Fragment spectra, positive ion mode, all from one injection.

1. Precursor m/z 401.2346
55.0545/21 C4H7+
58.9952/24 C2H3S+
67.0542/51 C5H7+
69.0698/13 C5H9+
81.0697/82 C6H9+
83.0853/61 C6H11+
86.9898/46 C3H3OS+
93.0697/14 C7H9+
95.0854/80 C7H11+
101.0959/9 C6H13O+
105.0003/100 C3H5O2S+
107.0853/15 C8H11+
109.1010/37 C8H13+
119.0853/9 C9H11+
121.1010/14
123.1166/27 C9H15+
133.1009/8 C10H13+
135.1165/17 C10H15+
137.1323/17 C10H17+
145.1009/12 C11H13+
147.1165/11 C11H15+
149.1322/12 C11H17+
159.1165/10 C12H15+
173.1319/13 C13H17+
205.0889/15 C9H17O3S+ (loss of C12H20O2)
255.2104/8 C19H27+ (loss of C2H10O5S)
279.2313/38 C18H31O2+ (loss of C3H6O3S)
355.2608/11
Formula C21H36O5S ([M+H]+), rings plus double bonds: 4. No structure assigned. Retention 5.7 min.

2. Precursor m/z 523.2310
81.0698/8 C6H9+
83.0490/17 C5H7O+
95.0854/15 C7H11+
139.0388/100 C7H7O3+
145.1010/9 C11H13+
163.0388/7 C9H7O3+
177.1271/7 C12H17O+
181.0492/11 C9H9O4+
189.0544/11 C11H9O3+
189.0907/6 C12H13O2+
191.0702/6 C11H11O3+
205.0857/11 C12H13O3+
205.1218/6 C13H17O2+
207.0286/23 C10H7O5+
207.1012/24 C12H15O3+
221.1169/96 C13H17O3+
222.1207/6
233.1169/16 C14H17O3+
257.1163/12 C16H17O3+
259.1330/7 C16H19O3+
285.1115/8 C17H17O4+
287.0885/7
288.0919/7
303.1221/21 C17H19O5+
383.1483/11 C22H23O6+ (loss of C8H12O2)
441.2306/7
459.2411/14
523.2247/7
Ion formula C30H35O8+; adduct and structure open. (p = 0.93). Retention 5.8 min.

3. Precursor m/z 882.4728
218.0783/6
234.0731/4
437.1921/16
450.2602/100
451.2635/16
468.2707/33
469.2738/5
Unassigned. Retention 5.8 min.

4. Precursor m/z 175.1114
69.0327/2 C4H5O+ (loss of C8H10)
91.0540/2 C7H7+ (loss of C5H8O)
105.0697/7 C8H9+ (loss of C4H6O)
107.0853/2 C8H11+ (loss of C4H4O)
117.0696/1
119.0853/15 C9H11+ (loss of C3H4O)
120.0883/1
121.0646/1
129.0697/1 C10H9+ (loss of C2H6O)
131.0853/3 C10H11+ (loss of C2H4O)
133.0646/2 C9H9O+ (loss of C3H6)
133.1010/5 C10H13+ (loss of C2H2O)
134.0708/1
135.0803/1
142.0775/3 C11H10+•
143.0856/2 C11H11+ (loss of CH4O)
145.0646/1 C10H9O+ (loss of C2H6)
145.1009/2 C11H13+ (loss of CH2O)
146.0724/2 C10H10O+•
147.0802/9 C10H11O+ (loss of C2H4)
147.1165/21 C11H15+ (loss of CO)
148.1209/1
157.1009/7 C12H13+ (loss of H2O)
159.0801/6 C11H11O+ (loss of CH4)
160.0880/9 C11H12O+•
161.0958/14 C11H13O+ (loss of CH2)
175.1113/100 precursor
Ion formula C12H15O+; adduct and structure open. (p = 1.00). Retention 5.8 min.

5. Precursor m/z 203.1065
83.0126/5 C4H3O2+ (loss of C9H12)
91.0540/1
105.0697/3 C8H9+ (loss of C5H6O2)
117.0696/2 C9H9+ (loss of C4H6O2)
119.0853/4 C9H11+ (loss of C4H4O2)
129.0697/3 C10H9+ (loss of C3H6O2)
131.0854/3 C10H11+ (loss of C3H4O2)
133.1010/2 C10H13+ (loss of C3H2O2)
142.0775/10 C11H10+•
144.0929/3
147.0802/3 C10H11O+ (loss of C3H4O)
147.1165/7 C11H15+ (loss of C2O2)
157.1009/17 C12H13+ (loss of CH2O2)
158.1056/1
159.0801/1 C11H11O+ (loss of C2H4O)
159.1165/7 C12H15+ (loss of CO2)
160.0879/2
161.0593/1 C10H9O2+ (loss of C3H6)
161.0958/2 C11H13O+ (loss of C2H2O)
175.0756/2 C11H11O2+ (loss of C2H4)
175.1114/10 C12H15O+ (loss of CO)
185.0958/32 C13H13O+ (loss of H2O)
186.0993/2
187.0750/3 C12H11O2+ (loss of CH4)
188.0826/5 C12H12O2+•
203.1062/100 precursor
Ion formula C13H15O2+; adduct and structure open. May be an in-source fragment. (p = 0.99). Retention 5.8 min.

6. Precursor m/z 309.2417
67.0542/61 C5H7+
69.0699/45 C5H9+
79.0541/40 C6H7+
81.0698/93 C6H9+
91.0541/30 C7H7+
93.0697/100 C7H9+
95.0854/59 C7H11+
105.0697/56 C8H9+
107.0854/53 C8H11+
109.1010/30 C8H13+
119.0854/58 C9H11+ (loss of C10H22O3)
121.1010/62
131.0853/28 C10H11+ (loss of C9H22O3)
133.1010/72 C10H13+ (loss of C9H20O3)
135.0802/28 C9H11O+ (loss of C10H22O2)
135.1166/32 C10H15+ (loss of C9H18O3)
147.1166/59 C11H15+ (loss of C8H18O3)
149.1322/27 C11H17+ (loss of C8H16O3)
157.1008/26 C12H13+ (loss of C7H20O3)
161.0957/27
161.1321/38 C12H17+ (loss of C7H16O3)
171.1164/35
175.1116/29
175.1477/42 C13H19+ (loss of C6H14O3)
217.1947/89
241.1947/41
259.2053/60
291.2311/51 C19H31O2+ (loss of H2O)
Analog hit: Oxandrolone | CC12COC(=O)CC1CCC1C2CCC2(C)C1CCC2(C)O | [M+H]+ | delta +2.0157 | +H2. Likely C19H32O3, observed as [M+H]+. The formula is firmer than the structure. Retention 6.1 min.

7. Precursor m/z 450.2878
55.0545/11 C4H7+
67.0543/37 C5H7+
69.0698/13 C5H9+
81.0698/63 C6H9+
83.0854/36 C6H11+
86.9898/20 C3H3OS+
93.0697/9 C7H9+
95.0854/60 C7H11+
97.0105/10 C5H5S+
105.0004/60 C3H5O2S+
107.0854/11 C8H11+
109.1011/42 C8H13+
119.0853/9 C9H11+
121.1012/12
123.1166/20 C9H15+
137.1324/20 C10H17+
147.1168/9 C11H15+
149.1325/9 C11H17+
173.1171/14 C9H17O3+
173.1325/9 C13H17+
195.0832/9 C11H15OS+
205.0889/20 C9H17O3S+
213.0942/13 C11H17O2S+
259.1003/18
279.2314/100 C18H31O2+ (loss of C4H13NO4S)
280.2340/13
355.2282/13
401.2349/36 C21H37O5S+ (loss of CH7NO)
Ion C22H44NO6S+, likely [M+NH4]+ of C22H40O6S; structure open. (p = 0.92). Retention 6.3 min.

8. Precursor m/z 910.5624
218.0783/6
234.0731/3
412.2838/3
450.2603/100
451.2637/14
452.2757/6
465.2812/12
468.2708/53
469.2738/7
No confident match or formula. Retention 6.5 min.

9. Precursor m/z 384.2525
81.0698/10 C6H9+
95.0854/17 C7H11+
105.0698/8 C8H9+
107.0854/10 C8H11+
109.1011/8 C8H13+
110.0598/11 C6H8NO+
119.0853/8 C9H11+
126.0548/14 C6H8NO2+
161.1321/8 C12H17+
170.1174/8 C9H16NO2+
173.1322/37 C13H17+
182.1173/73 C10H16NO2+
214.1070/43
239.1426/69 C17H19O+ (loss of C7H15NO2)
240.1466/8
265.1819/15 C19H23N+•
266.1898/34 C19H24N+ (loss of C5H10O3)
281.2257/9 C21H29+ (loss of C3H5NO3)
309.1714/10 C20H23NO2+•
309.2206/12 C22H29O+ (loss of C2H5NO2)
310.1794/12 C20H24NO2+ (loss of C4H10O)
322.2521/79 C23H32N+ (loss of CH2O3)
323.2554/14
342.2419/73 C22H32NO2+ (loss of C2H2O)
343.2455/10
366.2419/100 C24H32NO2+ (loss of H2O)
367.2446/18
384.2518/17 precursor
Ion formula probably C24H34NO3+. (p = 0.81). Retention 6.5 min.

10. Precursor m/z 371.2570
55.0544/9 C4H7+
67.0542/26 C5H7+
69.0698/9 C5H9+
79.0541/13 C6H7+
81.0697/45 C6H9+
91.0540/10 C7H7+
93.0697/24 C7H9+
95.0854/51 C7H11+
105.0697/19 C8H9+
107.0853/20 C8H11+
109.1010/26 C8H13+
119.0853/14 C9H11+
121.0646/8 C8H9O+
121.1010/19
131.0853/15 C10H11+
133.0646/14 C9H9O+
133.1009/14 C10H13+
135.1166/16 C10H15+
139.0387/14 C7H7O3+
145.1009/19 C11H13+
147.1165/11 C11H15+
149.1322/9 C11H17+
159.1164/11 C12H15+
171.1165/9 C13H15+
311.2359/10 C22H31O+ (loss of C2H4O2)
325.2520/10 C23H33O+ (loss of CH2O2)
353.2456/27
371.2570/100 precursor
Ion formula C24H35O3+; adduct and structure open. (p = 1.00). Retention 6.5 min.

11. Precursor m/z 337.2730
55.0545/12 C4H7+
57.0337/13 C3H5O+
57.0700/5 C4H9+
67.0542/31 C5H7+
69.0698/25 C5H9+
79.0541/6 C6H7+
81.0697/48 C6H9+
83.0854/22 C6H11+
91.0541/5 C7H7+
93.0697/11 C7H9+
95.0853/48 C7H11+
97.1010/15 C7H13+
105.0697/5 C8H9+
107.0853/9 C8H11+
109.1010/26 C8H13+
119.0854/6 C9H11+
121.1010/11
123.1166/13 C9H15+
133.1009/8 C10H13+
135.1166/7 C10H15+
137.1323/6 C10H17+
147.1165/7 C11H15+ (loss of C10H22O3)
149.1322/5 C11H17+ (loss of C10H20O3)
161.1322/5 C12H17+ (loss of C9H20O3)
240.9664/6
245.2258/6 C18H29+ (loss of C3H8O3)
263.2364/10 C18H31O+ (loss of C3H6O2)
337.2728/100 precursor
Lipid MG 18:2 (C21H38O4, [M+H-H2O]+); chains and positions are not fixed. (p = 0.91). Retention 6.5 min.

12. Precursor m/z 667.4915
55.0545/5 C4H7+
67.0542/13 C5H7+
69.0698/6 C5H9+
81.0697/22 C6H9+
83.0854/6 C6H11+
93.0697/6 C7H9+
95.0854/21 C7H11+
97.1010/5 C7H13+
107.0854/4 C8H11+
109.1010/11 C8H13+
121.1010/6
123.1165/6 C9H15+
135.1166/6 C10H15+
165.0544/13 C9H9O3+
173.0956/4 C12H13O+
215.1426/5 C15H19O+
229.1583/9 C16H21O+
235.1322/8 C14H19O3+
359.2576/5 C23H35O3+
367.2622/7 C25H35O2+
385.2728/35 C25H37O3+
386.2765/4
387.2905/9
395.2568/8 C26H35O3+
413.2676/100 C26H37O4+
414.2709/15
431.2779/5 C26H39O5+
649.4806/5 C42H65O5+ (loss of H2O)
Best formula C42H66O6 as [M+H]+; not identified further. Retention 6.6 min.

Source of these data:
Sample origin: Alternaria
Acquired on: Q Exactive
Time: 3 weeks
Material: fungal culture extract
Method: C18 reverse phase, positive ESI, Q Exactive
Extract: ethyl acetate
Data set: Chemical and Genetic Fungal Diversity
Keywords: LCMS, ALTERNARIA
